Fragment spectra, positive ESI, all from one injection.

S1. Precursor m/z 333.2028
strong (>30%): 333.2035 [precursor]
medium (5-30%): 81.0700 [C6H9+] 91.0543 [C7H7+] 95.0856 [C7H11+] 107.0854 [C8H11+] 109.1012 [C8H13+] 121.1012 133.1011 [C10H13+] 187.1119 240.2690 269.1894 [C17H26NaO+ (CH2O2 + H2O lost)] 287.2008 315.1950 [C18H28NaO3+ (H2O lost)] 316.1990
weak (<5%): 93.0700 [C7H9+] 149.0596 [C9H9O2+] 149.0961 [C10H13O+] 288.2049
Call: The ion is C18H30NaO4+. Another ion of the same compound would help confirm this. (p = 0.94). tR 5.1 min.

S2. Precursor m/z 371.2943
strong (>30%): 81.0700 [C6H9+] 135.1167 [C10H15+] 147.1168 [C11H15+] 149.1325 [C11H17+] 161.1325 [C12H17+] 175.1481 [C13H19+] 235.1691 [C15H23O2+] 371.2945 [precursor]
medium (5-30%): 95.0855 [C7H11+] 107.0855 [C8H11+] 109.1012 [C8H13+] 115.0754 [C6H11O2+] 119.0855 [C9H11+] 121.1011 133.1012 [C10H13+] 163.1481 [C12H19+] 189.1637 [C14H21+] 215.1795 [C16H23+]
Call: The ion is C25H39O2+. Class: Steroids and steroid derivatives. (p = 1.00). tR 5.1 min.

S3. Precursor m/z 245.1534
strong (>30%): 149.0962 [C10H13O+ (C6H8O lost)] 245.1546 [precursor]
medium (5-30%): 69.0703 [C5H9+] 81.0701 [C6H9+] 83.0857 [C6H11+] 85.0647 [C5H9O+] 95.0854 [C7H11+] 105.0698 [C8H9+] 107.0857 [C8H11+] 109.0647 [C7H9O+] 109.1012 [C8H13+] 121.1012 133.1012 [C10H13+] 137.0963 [C9H13O+] 150.0994 201.1275 [C14H17O+ (C2H4O lost)] 227.1433 [C16H19O+ (H2O lost)]
weak (<5%): 163.1486 [C12H19+ (C4H2O2 lost)]
Call: The ion is C16H21O2+. Class: Benzopyrans. (p = 1.00). tR 5.0 min.

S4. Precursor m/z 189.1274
strong (>30%): 189.1274 [precursor]
medium (5-30%): 121.9661 174.1040 [C12H14O+•]
weak (<5%): 73.0287 81.0702 [C6H9+] 95.0854 [C7H11+ (C6H6O lost)] 105.0699 [C8H9+ (C5H8O lost)] 107.0855 [C8H11+ (C5H6O lost)] 119.0854 [C9H11+ (C4H6O lost)] 123.9644 133.1011 [C10H13+ (C3H4O lost)] 144.9825 147.1171 [C11H15+ (C2H2O lost)] 148.0873 [C10H12O+•] 149.0235 161.1327 [C12H17+ (CO lost)] 171.1168 [C13H15+ (H2O lost)] 175.1072
Call: The ion is C13H17O+. (p = 0.97). tR 5.2 min.

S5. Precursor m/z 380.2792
strong (>30%): 89.0598 301.2154 [C20H29O2+ (C2H9NO2 lost)]
medium (5-30%): 57.0703 [C4H9+] 71.0858 [C5H11+] 81.0700 [C6H9+] 85.1013 [C6H13+] 95.0856 [C7H11+] 107.0856 [C8H11+] 109.1012 [C8H13+] 123.1168 [C9H15+] 133.0858 147.1167 [C11H15+] 149.0961 [C10H13O+] 255.2104 [C19H27+] 261.1482 272.2127 [C19H28O+•] 302.2189 318.2195
Call: The ion is C22H38NO4+. (p = 0.98). tR 5.2 min.

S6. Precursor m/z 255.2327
strong (>30%): 55.0547 [C4H7+] 57.0704 [C4H9+] 69.0702 [C5H9+] 71.0858 [C5H11+] 81.0700 [C6H9+] 83.0857 [C6H11+] 85.1013 [C6H13+] 93.0699 [C7H9+] 95.0855 [C7H11+] 97.0648 [C6H9O+] 97.1012 [C7H13+] 107.0855 [C8H11+] 109.1012 [C8H13+] 121.1011 135.1168 [C10H15+] 149.1326 163.1482 219.2109 [C16H27+ (2 H2O lost)]
Call: The ion is C16H31O2+. (p = 1.00). tR 5.1 min.

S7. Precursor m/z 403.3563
strong (>30%): 69.0702 [C5H9+] 81.0701 [C6H9+] 83.0857 [C6H11+] 95.0856 [C7H11+] 107.0856 [C8H11+] 109.1012 [C8H13+] 121.1012 135.1168 [C10H15+] 147.1168 [C11H15+] 149.1326 [C11H17+] 161.1326 [C12H17+] 175.1482 [C13H19+] 189.1637 [C14H21+] 257.2263 [C19H29+] 385.3468 [C27H45O+ (H2O lost)] 386.3500
medium (5-30%): 123.1168 [C9H15+] 215.1798 [C16H23+]
Call: The ion is C27H47O2+. (p = 1.00). tR 5.1 min.

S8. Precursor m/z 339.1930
strong (>30%): 321.1823 [C20H26NaO2+ (H2O lost)]
medium (5-30%): 253.1947 [C19H25+ (CH3NaO3 lost)] 299.1998 322.1857 339.1932 [precursor]
weak (<5%): 211.1482
Call: C20H28NaO3+; most likely C20H28O3 as [M+Na]+. No structure assigned. (p = 0.92). tR 5.0 min.
Possible structures for C20H28O3 [M+Na]+ (probability): CC(C)(O)c1ccc2c(c1)CCC1C(C)(C(=O)O)CCCC21C (0.47); CC(C)c1ccc2c(c1)C(O)CC1C(C)(C(=O)O)CCCC21C (0.10); none of these (0.43)

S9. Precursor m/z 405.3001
strong (>30%): 105.0699 [C8H9+] 133.1011 [C10H13+] 147.1168 [C11H15+] 159.1169 [C12H15+] 161.1326 [C12H17+] 337.2523 [C24H33O+ (CH8O3 lost)] 355.2632 [C24H35O2+ (CH6O2 lost)] 369.2790 [C25H37O2+ (2 H2O lost)] 370.2823 387.2896 [C25H39O3+ (H2O lost)]
medium (5-30%): 81.0701 [C6H9+] 95.0855 [C7H11+] 115.0753 [C6H11O2+] 145.1012 [C11H13+] 173.1325 [C13H17+] 199.1482 [C15H19+] 327.2677 [C23H35O+ (C2H6O3 lost)] 388.2929
Call: The ion is C25H41O4+. (p = 1.00). tR 5.2 min.

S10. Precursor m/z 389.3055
strong (>30%): 81.0701 [C6H9+] 135.1168 [C10H15+] 161.1326 [C12H17+] 371.2947 [C25H39O2+ (H2O lost)] 372.2981
medium (5-30%): 95.0855 [C7H11+] 107.0855 [C8H11+] 109.1012 [C8H13+] 115.0754 [C6H11O2+] 121.1011 133.1012 [C10H13+] 147.1168 [C11H15+] 149.1325 [C11H17+] 151.1118 [C10H15O+] 175.1482 [C13H19+] 189.1637 [C14H21+] 215.1794 [C16H23+] 235.1693 [C15H23O2+]
Call: The ion is C25H41O3+. (p = 1.00). tR 5.1 min.
Possible structures for C25H42O4 [M+H-H2O]+ (probability): Methyl Deoxycholate, COC(=O)CCC(C)C1CCC2C3CCC4CC(O)CCC4(C)C3CC(O)C12C (0.23); COC1CCC2(C)C(CCC3C2CC(O)C2(C)C(C(C)CCC(=O)O)CCC32)C1 (0.03); none of these (0.74)

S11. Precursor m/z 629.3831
strong (>30%): 187.1117 [C13H15O+] 315.1952 [C20H27O3+]
medium (5-30%): 188.1151 269.1896 [C19H25O+] 316.1985
weak (<5%): 199.1115 227.1433
Call: The ion is C40H53O6+. (p = 0.96). tR 5.1 min.

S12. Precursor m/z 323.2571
strong (>30%): 67.0546 [C5H7+] 69.0702 [C5H9+] 71.0859 [C5H11+] 81.0701 [C6H9+] 83.0857 [C6H11+] 93.0699 [C7H9+] 95.0856 [C7H11+] 97.1012 [C7H13+] 99.0804 [C6H11O+] 107.0854 [C8H11+] 109.1011 [C8H13+] 121.1013 133.1012 [C10H13+] 135.1168 [C10H15+] 149.1325 [C11H17+] 277.2522 [C19H33O+ (CH2O2 lost)] 305.2469 [C20H33O2+ (H2O lost)] 323.2576 [precursor]
Call: C20H35O3+; most likely C20H34O3 as [M+H]+. No structure assigned. (p = 0.86). tR 5.1 min.
Possible structures for C20H34O3 [M+H]+ (probability): Imbricatolic Acid, C=C1CCC2C(C)(C(=O)O)CCCC2(C)C1CCC(C)CCO (0.13); none of these (0.87)

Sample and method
Source: Rattus norvegicus
Instrument: Q Exactive
Study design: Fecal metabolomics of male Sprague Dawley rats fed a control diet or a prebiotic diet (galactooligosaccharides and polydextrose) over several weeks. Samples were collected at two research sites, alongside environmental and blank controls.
Material: feces
Study: ONR RatStudy
Tags: Sleep Deprivation
Repository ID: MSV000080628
